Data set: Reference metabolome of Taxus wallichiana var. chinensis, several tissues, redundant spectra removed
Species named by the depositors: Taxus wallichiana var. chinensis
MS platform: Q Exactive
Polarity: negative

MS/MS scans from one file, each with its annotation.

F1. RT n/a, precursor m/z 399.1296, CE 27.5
59.0139;39.2 (C2H3O2-) | 71.0138;40.6 (C3H3O2-) | 73.0295;14.9 (C3H5O2-) | 83.0138;8.7 (C4H3O2-) | 85.0295;20.3 (C4H5O2-) | 89.0243;16.8 (C3H5O3-) | 99.0091;5.0 (C4H3O3-) | 101.0245;58.4 (C4H5O3-)
113.0245;23.9 (C5H5O3-) | 119.0351;6.1 (C4H7O4-) | 121.0295;7.1 (C7H5O2-) | 161.0459;14.2 (C6H9O5-) | 251.1137;100.0 (C10H19O7-) | 399.1279;25.2 (precursor)
Call: Likely formula C18H24O10 ([M-H]-, ion C18H23O10-).

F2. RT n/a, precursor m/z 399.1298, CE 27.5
59.0139;39.6 (C2H3O2-) | 71.0138;43.1 (C3H3O2-) | 73.0293;18.9 (C3H5O2-) | 83.0139;7.5 (C4H3O2-) | 85.0295;23.0 (C4H5O2-) | 89.0244;20.8 (C3H5O3-) | 99.0087;5.2 (C4H3O3-) | 101.0244;54.9 (C4H5O3-)
113.0243;23.7 (C5H5O3-) | 119.0347;8.1 (C4H7O4-) | 121.0295;9.1 (C7H5O2-) | 161.0456;16.0 (C6H9O5-) | 251.1136;100.0 (C10H19O7-) | 399.1277;25.2 (precursor)
Call: Likely formula C18H24O10 ([M-H]-, ion C18H23O10-).

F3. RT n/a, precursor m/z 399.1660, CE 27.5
59.0138;4.6 (C2H3O2-) | 101.0607;4.2 (C5H9O2-) | 115.0766;5.1 (C6H11O2-) | 123.0452;53.5 (C7H7O2-) | 153.0557;100.0 (C8H9O3-) | 399.1646;11.3 (precursor)
Call: Best ion formula, uncertain: C19H27O9-.
